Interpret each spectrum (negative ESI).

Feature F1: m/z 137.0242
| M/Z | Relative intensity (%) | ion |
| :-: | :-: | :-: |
| 65.0393 | 4.3 | C5H5- (C2O3 lost) |
| 93.0342 | 100.0 | C6H5O- (CO2 lost) |
| 137.0240 | 9.1 | C7H5O3- (precursor) |
Interpretation: Likely formula C7H6O3 ([M-H]-, ion C7H5O3-). Observed at 1.1 min. Energy setting: 35.
Structure candidates for C7H6O3 [M-H]-, most likely first: Salicylic acid, O=C(O)c1ccccc1O: 0.27; 4-Hydroxybenzoic acid, O=C(O)c1ccc(O)cc1: 0.13; 5-oxocyclohexa-1,3-diene-1-carboxylic acid, O=C1C=CC=C(C(=O)O)C1: 0.04; something else: 0.56

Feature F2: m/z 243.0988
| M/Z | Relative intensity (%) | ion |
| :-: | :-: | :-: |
| 59.0135 | 100.0 | C2H3O2- |
| 78.9585 | 17.2 |  |
| 96.9693 | 24.4 |  |
| 102.0554 | 7.8 | C4H8NO2- |
| 113.0715 | 12.6 | C5H9N2O- |
| 114.0557 | 22.9 | C5H8NO2- |
| 128.0346 | 7.4 | C5H6NO3- |
| 145.0615 | 8.4 | C5H9N2O3- (C5H6O2 lost) |
| 155.1187 | 4.7 | C8H15N2O- (C2O4 lost) |
| 181.0975 | 6.5 | C9H13N2O2- (CH2O3 lost) |
| 192.7856 | 4.8 |  |
| 199.1083 | 16.1 | C9H15N2O3- (CO2 lost) |
| 225.0880 | 6.1 | C10H13N2O4- (H2O lost) |
| 243.0986 | 14.9 | C10H15N2O5- (precursor) |
Interpretation: Likely formula C10H16N2O5 ([M-H]-, ion C10H15N2O5-). Class: Carboxylic acids and derivatives. Observed at 6.3 min. Energy setting: 35.
Structure candidates for C10H16N2O5 [M-H]-, most likely first: Prolylglutamic acid, O=C(O)CCC(NC(=O)C1CCCN1)C(=O)O: 0.17; Glu-Pro, NC(CCC(=O)O)C(=O)N1CCCC1C(=O)O: 0.04; something else: 0.79

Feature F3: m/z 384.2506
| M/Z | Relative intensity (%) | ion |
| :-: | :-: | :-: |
| 59.0134 | 9.8 | C2H3O2- |
| 87.0081 | 11.0 | C3H3O3- |
| 110.8987 | 13.6 |  |
| 146.8521 | 11.7 |  |
| 318.9835 | 10.2 |  |
| 338.2446 | 100.0 | C18H32N3O3- (CH2O2 lost) |
Interpretation: Best ion formula, uncertain: C19H34N3O5-. Observed at 1.4 min. Energy setting: 35.

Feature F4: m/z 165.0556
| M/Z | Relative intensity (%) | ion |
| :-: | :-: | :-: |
| 72.9928 | 40.2 | C2HO3- (C7H8 lost) |
| 93.9757 | 6.1 |  |
| 101.0392 | 14.6 | C8H5- (CH2O2 + H2O lost) |
| 119.0498 | 42.9 | C8H7O- (CH2O2 lost) |
| 147.0446 | 100.0 | C9H7O2- (H2O lost) |
| 149.0090 | 6.6 |  |
| 165.0552 | 17.7 | C9H9O3- (precursor) |
Interpretation: Ion formula C9H9O3-; adduct and structure open. Observed at 1.3 min. Energy setting: 35.

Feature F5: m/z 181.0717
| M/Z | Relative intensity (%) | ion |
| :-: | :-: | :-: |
| 59.0135 | 100.0 | C2H3O2- |
| 71.0134 | 82.9 | C3H3O2- |
| 101.0236 | 25.1 | C4H5O3- (C2H8O3 lost) |
| 181.0714 | 51.9 | C6H13O6- (precursor) |
Interpretation: Ion formula C6H13O6-; adduct and structure open. May be an in-source fragment. Observed at 5.4 min. Energy setting: 35.

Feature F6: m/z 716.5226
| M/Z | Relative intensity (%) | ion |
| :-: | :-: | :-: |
| 78.9587 | 5.9 | O3P- |
| 140.0114 | 5.9 | C2H7NO4P- |
| 196.0376 | 4.7 | C5H11NO5P- |
| 253.2168 | 100.0 | C16H29O2- |
| 254.2203 | 58.3 |  |
| 255.2216 | 6.6 |  |
| 255.2343 | 36.8 |  |
| 281.2482 | 91.3 | C18H33O2- |
| 282.2516 | 25.4 |  |
| 283.2635 | 11.8 | C18H35O2- |
| 452.2776 | 2.1 |  |
| 716.5186 | 34.3 | C39H75NO8P- (precursor) |
Interpretation: Level 3: PE 16:1_18:0 | C39H76NO8P | [M-H]-. Double-bond positions are not determined. Observed at 1.3 min. Energy setting: 35.

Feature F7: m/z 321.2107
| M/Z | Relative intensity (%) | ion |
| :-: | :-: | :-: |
| 80.9646 | 2.2 |  |
| 96.9597 | 92.4 | HO4S- |
| 321.2100 | 100.0 | C16H33O4S- (precursor) |
Interpretation: Likely formula C16H34O4S ([M-H]-, ion C16H33O4S-). Observed at 0.9 min. Energy setting: 35.

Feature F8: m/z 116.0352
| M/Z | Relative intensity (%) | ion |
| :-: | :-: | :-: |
| 59.0136 | 100.0 | C2H3O2- (C2H3NO lost) |
| 72.0449 | 32.0 | C3H6NO- (CO2 lost) |
| 74.0241 | 38.4 | C2H4NO2- (C2H2O lost) |
| 75.0566 | 17.2 |  |
| 98.0240 | 23.6 | C4H4NO2- (H2O lost) |
Interpretation: Ion formula C4H6NO3-; adduct and structure open. Observed at 3.0 min. Energy setting: 35.

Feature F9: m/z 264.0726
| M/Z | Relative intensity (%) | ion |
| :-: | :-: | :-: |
| 64.8898 | 7.9 |  |
| 74.0242 | 15.9 | C2H4NO2- |
| 75.0082 | 17.5 | C2H3O3- |
| 84.0449 | 22.3 | C4H6NO- |
| 102.0554 | 27.8 | C4H8NO2- |
| 105.9013 | 9.9 |  |
| 128.0349 | 100.0 | C5H6NO3- |
| 135.0292 | 16.2 | C4H7O5- |
| 146.0453 | 29.5 | C5H8NO4- |
| 160.0614 | 17.1 | C6H10NO4- |
| 264.0720 | 15.3 | C9H14NO8- (precursor) |
Interpretation: Ion formula C9H14NO8-; adduct and structure open. Class: Carboxylic acids and derivatives. Observed at 6.1 min. Energy setting: 35.

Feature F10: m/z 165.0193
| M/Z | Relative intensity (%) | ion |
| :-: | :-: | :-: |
| 92.9210 | 30.7 |  |
| 97.0753 | 29.1 |  |
| 108.0448 | 32.8 |  |
| 121.0289 | 100.0 | C7H5O2- (CO2 lost) |
Interpretation: Likely formula C8H6O4 ([M-H]-, ion C8H5O4-). Observed at 6.0 min. Energy setting: 35.

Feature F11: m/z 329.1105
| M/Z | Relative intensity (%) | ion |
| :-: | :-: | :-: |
| 61.9881 | 12.2 |  |
| 82.0293 | 3.8 |  |
| 109.0404 | 6.9 | C5H5N2O- |
| 164.0335 | 2.9 |  |
| 191.0570 | 100.0 | C8H7N4O2- |
| 221.1543 | 3.9 |  |
| 236.1053 | 3.4 |  |
| 329.1109 | 4.7 | C12H17N4O7- (precursor) |
Interpretation: The ion is best explained as C12H17N4O7-. Observed at 2.6 min. Energy setting: 35.

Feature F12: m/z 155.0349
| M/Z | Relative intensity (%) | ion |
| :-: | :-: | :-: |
| 59.0135 | 100.0 | C2H3O2- (C5H4O2 lost) |
| 76.9696 | 2.2 |  |
| 83.0497 | 2.5 |  |
| 93.0341 | 3.8 |  |
| 111.0194 | 2.7 |  |
Interpretation: Ion formula C7H7O4-; adduct and structure open. Observed at 2.8 min. Energy setting: 35.

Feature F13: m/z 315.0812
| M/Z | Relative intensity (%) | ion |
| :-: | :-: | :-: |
| 57.0800 | 2.7 |  |
| 59.0135 | 4.8 | C2H3O2- |
| 78.9585 | 10.8 |  |
| 96.9692 | 42.3 |  |
| 100.0400 | 5.7 | C4H6NO2- |
| 102.0556 | 46.2 | C4H8NO2- |
| 128.0349 | 40.1 | C5H6NO3- |
| 146.0454 | 100.0 | C5H8NO4- |
| 168.0273 | 31.8 | C5H7NNaO4- |
| 168.9904 | 5.0 |  |
| 171.1704 | 2.9 |  |
| 255.2329 | 33.8 |  |
| 267.0513 | 3.0 |  |
| 296.9719 | 3.0 |  |
Interpretation: Ion formula C10H16N2NaO8-; adduct and structure open. Class: Carboxylic acids and derivatives. This ion alone may not settle the call. Observed at 6.1 min. Energy setting: 35.

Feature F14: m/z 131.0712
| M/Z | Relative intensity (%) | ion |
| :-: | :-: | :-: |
| 59.0134 | 11.0 | C2H3O2- (C4H8O lost) |
| 69.0341 | 16.4 | C4H5O- (C2H6O2 lost) |
| 85.0655 | 100.0 | C5H9O- (CH2O2 lost) |
| 128.9850 | 4.2 |  |
| 131.0710 | 38.6 | C6H11O3- (precursor) |
Interpretation: Ion formula C6H11O3-; adduct and structure open. Observed at 1.3 min. Energy setting: 35.

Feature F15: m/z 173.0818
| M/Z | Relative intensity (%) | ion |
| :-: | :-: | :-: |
| 83.0496 | 39.2 | C5H7O- (C3H6O3 lost) |
| 106.0831 | 25.0 |  |
| 109.9441 | 26.5 |  |
| 111.0809 | 100.0 | C7H11O- (CH2O3 lost) |
| 116.0155 | 30.1 |  |
| 116.1226 | 23.6 |  |
| 173.0811 | 35.7 | C8H13O4- (precursor) |
Interpretation: Ion formula C8H13O4-; adduct and structure open. Observed at 3.5 min. Energy setting: 35.

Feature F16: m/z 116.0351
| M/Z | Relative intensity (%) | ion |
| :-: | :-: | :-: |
| 59.0134 | 64.7 | C2H3O2- (C2H3NO lost) |
| 72.0449 | 38.5 | C3H6NO- (CO2 lost) |
| 74.0245 | 55.5 | C2H4NO2- (C2H2O lost) |
| 83.0351 | 29.7 |  |
| 98.0242 | 100.0 | C4H4NO2- (H2O lost) |
| 116.0348 | 35.0 | C4H6NO3- (precursor) |
Interpretation: Likely formula C4H7NO3 ([M-H]-, ion C4H6NO3-). Observed at 2.4 min. Energy setting: 35.

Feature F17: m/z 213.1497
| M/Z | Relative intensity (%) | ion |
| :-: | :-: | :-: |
| 59.0135 | 100.0 | C2H3O2- |
| 61.9879 | 9.5 |  |
| 71.0498 | 3.4 |  |
| 129.0552 | 6.9 | C6H9O3- (C6H12 lost) |
| 213.1496 | 19.4 | C12H21O3- (precursor) |
Interpretation: Ion formula C12H21O3-; adduct and structure open. Observed at 1.2 min. Energy setting: 35.

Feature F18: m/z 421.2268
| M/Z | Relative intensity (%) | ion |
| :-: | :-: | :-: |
| 80.9648 | 100.0 | HO3S- |
| 337.2048 | 2.5 |  |
| 339.1995 | 2.7 |  |
| 421.2259 | 37.0 | C20H37O7S- (precursor) |
Interpretation: Likely formula C20H38O7S ([M-H]-, ion C20H37O7S-). Observed at 0.9 min. Energy setting: 35.
Structure candidates for C20H38O7S [M-H]-, most likely first: Docusate, CCCCC(CC)COC(=O)CC(C(=O)OCC(CC)CCCC)S(=O)(=O)O: 0.20; 1,4-dioctoxy-1,4-dioxobutane-2-sulfonic acid, CCCCCCCCOC(=O)CC(C(=O)OCCCCCCCC)S(=O)(=O)O: 0.05; something else: 0.75

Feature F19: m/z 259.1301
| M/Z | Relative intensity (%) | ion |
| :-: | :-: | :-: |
| 59.0135 | 18.0 | C2H3O2- |
| 60.0339 | 21.7 |  |
| 100.9115 | 17.4 |  |
| 102.0555 | 41.9 | C4H8NO2- |
| 102.9959 | 20.4 |  |
| 108.9014 | 43.1 |  |
| 128.0347 | 53.1 | C5H6NO3- |
| 129.1027 | 33.4 | C6H13N2O- |
| 130.0869 | 100.0 | C6H12NO2- |
| 133.1318 | 19.9 |  |
| 171.1500 | 19.6 | C9H19N2O- (C2O4 lost) |
| 175.1103 | 18.0 |  |
| 241.1190 | 34.1 | C11H17N2O4- (H2O lost) |
| 259.1290 | 29.3 | C11H19N2O5- (precursor) |
Interpretation: Ion formula C11H19N2O5-; adduct and structure open. Class: Carboxylic acids and derivatives. Observed at 5.9 min. Energy setting: 35.

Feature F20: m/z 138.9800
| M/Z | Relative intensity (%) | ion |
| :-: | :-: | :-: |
| 78.9587 | 100.0 | O3P- (C2H4O2 lost) |
| 104.9716 | 3.7 |  |
| 106.8615 | 4.2 |  |
| 108.0211 | 9.1 |  |
| 109.1408 | 3.7 |  |
| 111.9230 | 3.8 |  |
Interpretation: Ion formula C2H4O5P-; adduct and structure open. Observed at 6.3 min. Energy setting: 35.

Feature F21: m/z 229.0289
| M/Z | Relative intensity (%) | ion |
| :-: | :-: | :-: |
| 57.9753 | 72.0 | CNS- |
| 59.0133 | 17.7 | C2H3O2- |
| 74.0243 | 100.0 | C2H4NO2- |
| 77.0994 | 14.9 |  |
| 97.0402 | 33.9 | C4H5N2O- |
| 100.0033 | 28.3 | C3H2NO3- |
| 109.0401 | 50.9 | C5H5N2O- |
| 113.0240 | 17.3 | C5H5O3- |
| 128.0169 | 20.5 | C5H6NOS- |
| 141.0125 | 14.4 | C5H5N2OS- (C3H4O3 lost) |
| 142.0202 | 26.2 | C5H6N2OS-• |
| 143.0281 | 18.1 | C5H7N2OS- (C3H2O3 lost) |
| 186.0097 | 16.7 | C6H6N2O3S-• |
| 195.1375 | 14.2 |  |
Interpretation: Ion formula C8H9N2O4S-; adduct and structure open. Observed at 1.4 min. Energy setting: 35.

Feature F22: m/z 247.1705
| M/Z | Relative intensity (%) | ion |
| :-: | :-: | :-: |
| 61.9880 | 17.8 |  |
| 94.0598 | 10.1 |  |
| 97.0311 | 12.3 |  |
| 110.8982 | 15.4 |  |
| 130.9669 | 11.2 |  |
| 147.0812 | 13.9 | C10H11O- |
| 149.9897 | 14.9 |  |
| 175.0759 | 48.5 | C11H11O2- (C5H12 lost) |
| 176.0834 | 19.8 | C11H12O2-• |
| 219.1756 | 12.0 | C15H23O- (CO lost) |
| 247.1700 | 100.0 | C16H23O2- (precursor) |
Interpretation: Ion formula C16H23O2-; adduct and structure open. Observed at 0.3 min. Energy setting: 35.

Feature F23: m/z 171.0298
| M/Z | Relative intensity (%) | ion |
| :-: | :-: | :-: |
| 57.9568 | 5.6 |  |
| 65.0392 | 9.4 | C5H5- |
| 81.0341 | 10.6 | C5H5O- (C2H2O4 lost) |
| 83.0499 | 96.0 | C5H7O- (C2O4 lost) |
| 117.9003 | 5.5 |  |
| 118.8744 | 5.8 |  |
| 127.0397 | 100.0 | C6H7O3- (CO2 lost) |
| 127.0760 | 8.2 |  |
| 133.9527 | 5.6 |  |
Interpretation: Likely formula C7H8O5 ([M-H]-, ion C7H7O5-). Observed at 3.0 min. Energy setting: 35.
Structure candidates for C7H8O5 [M-H]-, most likely first: 2-oxohept-4-enedioate, O=C(O)CC=CCC(=O)C(=O)O: 0.13; 2-methylidene-3-oxohexanedioic acid, C=C(C(=O)O)C(=O)CCC(=O)O: 0.09; something else: 0.78

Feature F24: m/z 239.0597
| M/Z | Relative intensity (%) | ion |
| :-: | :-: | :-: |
| 74.9904 | 21.4 | C2H3OS- |
| 91.0217 | 13.2 | C3H7OS- |
| 93.0010 | 5.7 | C2H5O2S- |
| 149.0091 | 10.8 | C4H5O6- (C4H10S lost) |
| 195.1753 | 2.3 |  |
| 206.9969 | 3.7 |  |
| 223.0280 | 100.0 | C7H11O6S- (CH4 lost) |
Interpretation: Best formula C8H16O6S as [M-H]-; not identified further. Observed at 1.1 min. Energy setting: 35.

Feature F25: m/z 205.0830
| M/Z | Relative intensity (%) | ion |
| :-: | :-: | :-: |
| 69.9605 | 42.2 |  |
| 74.0244 | 49.7 | C2H4NO2- |
| 81.0855 | 37.9 |  |
| 83.0042 | 39.1 |  |
| 131.0457 | 100.0 | C4H7N2O3- (C3H6O2 lost) |
Interpretation: Ion formula C7H13N2O5-; adduct and structure open. Observed at 6.0 min. Energy setting: 35.

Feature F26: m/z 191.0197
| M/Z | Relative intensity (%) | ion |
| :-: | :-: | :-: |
| 67.0186 | 4.0 | C4H3O- |
| 73.0292 | 2.4 |  |
| 85.0291 | 31.5 | C4H5O2- |
| 87.0084 | 53.5 | C3H3O3- |
| 111.0084 | 100.0 | C5H3O3- (CH4O4 lost) |
| 129.0189 | 4.5 | C5H5O4- (CH2O3 lost) |
| 191.0193 | 4.3 | C6H7O7- (precursor) |
Interpretation: Ion formula C6H7O7-; adduct and structure open. Class: Carboxylic acids and derivatives. Observed at 6.3 min. Energy setting: 35.

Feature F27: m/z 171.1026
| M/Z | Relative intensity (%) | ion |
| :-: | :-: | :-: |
| 65.0331 | 12.8 |  |
| 69.9594 | 12.5 |  |
| 83.0498 | 100.0 | C5H7O- (C4H8O2 lost) |
| 127.0762 | 15.6 | C7H11O2- (C2H4O lost) |
| 127.1121 | 17.5 | C8H15O- (CO2 lost) |
| 171.1022 | 58.9 | C9H15O3- (precursor) |
Interpretation: Likely formula C9H16O3 ([M-H]-, ion C9H15O3-). Observed at 1.3 min. Energy setting: 35.

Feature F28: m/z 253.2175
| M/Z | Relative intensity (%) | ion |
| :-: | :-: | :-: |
| 58.0130 | 1.7 |  |
| 59.9732 | 1.7 |  |
| 60.9859 | 1.6 |  |
| 82.9941 | 1.8 |  |
| 98.9745 | 2.1 |  |
| 104.0062 | 2.0 |  |
| 138.9144 | 1.7 |  |
| 158.1496 | 1.8 |  |
| 209.1543 | 33.1 | C13H21O2- (C3H8 lost) |
| 253.2168 | 100.0 | C16H29O2- (precursor) |
Interpretation: Ion formula C16H29O2-; adduct and structure open. May be an in-source fragment. Observed at 1.2 min. Energy setting: 35.

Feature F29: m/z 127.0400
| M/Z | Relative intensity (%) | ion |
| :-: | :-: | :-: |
| 59.0135 | 100.0 | C2H3O2- (C4H4O lost) |
| 72.9926 | 23.8 | C2HO3- (C4H6 lost) |
| 82.9548 | 20.0 |  |
| 106.1284 | 21.7 |  |
| 124.9610 | 22.4 |  |
Interpretation: Ion formula C6H7O3-; adduct and structure open. Observed at 3.0 min. Energy setting: 35.

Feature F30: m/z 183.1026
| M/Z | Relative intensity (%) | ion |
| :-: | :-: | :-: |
| 61.9879 | 7.1 |  |
| 62.9456 | 2.8 |  |
| 65.0976 | 2.5 |  |
| 82.9537 | 3.2 |  |
| 83.0497 | 5.3 | C5H7O- |
| 85.0652 | 9.4 | C5H9O- (C5H6O2 lost) |
| 97.0653 | 12.5 | C6H9O- (C4H6O2 lost) |
| 102.9836 | 3.0 |  |
| 123.0809 | 3.6 |  |
| 139.1124 | 100.0 | C9H15O- (CO2 lost) |
Interpretation: Likely formula C10H16O3 ([M-H]-, ion C10H15O3-). Observed at 1.2 min. Energy setting: 35.

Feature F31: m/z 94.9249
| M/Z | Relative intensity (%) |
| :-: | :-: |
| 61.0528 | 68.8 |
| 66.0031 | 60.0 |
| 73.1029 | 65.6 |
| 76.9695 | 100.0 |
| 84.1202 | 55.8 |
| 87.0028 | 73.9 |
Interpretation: Unknown. Observed at 0.4 min. Energy setting: 35.

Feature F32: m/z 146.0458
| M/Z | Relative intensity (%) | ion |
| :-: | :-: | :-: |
| 102.0557 | 100.0 | C4H8NO2- (CO2 lost) |
| 128.0349 | 33.8 | C5H6NO3- (H2O lost) |
| 146.0454 | 13.9 | C5H8NO4- (precursor) |
Interpretation: [M-H]- of C5H9NO4: glutamic acid, NC(CCC(=O)O)C(=O)O. Class: Carboxylic acids and derivatives. Observed at 6.1 min. Energy setting: 35.
Structure candidates for C5H9NO4 [M-H]-, most likely first: glutamic acid, NC(CCC(=O)O)C(=O)O: 0.96; something else: 0.04

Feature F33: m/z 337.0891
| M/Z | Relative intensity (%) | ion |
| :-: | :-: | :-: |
| 61.9880 | 100.0 |  |
| 89.0240 | 7.6 | C3H5O3- |
| 108.9014 | 2.8 |  |
| 110.8986 | 4.1 |  |
| 274.0929 | 10.9 |  |
Interpretation: Best ion formula, uncertain: C11H17N2O10-. Observed at 2.8 min. Energy setting: 35.

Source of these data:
Organism or sample type: Vibrio cholerae
Mass spectrometer: Thermo Fusion Orbitrap
Run details: strain: N16961 background; material: bacterial cells; method: hilic neg; sample source: Bacterial origin; factor: mutanat
Data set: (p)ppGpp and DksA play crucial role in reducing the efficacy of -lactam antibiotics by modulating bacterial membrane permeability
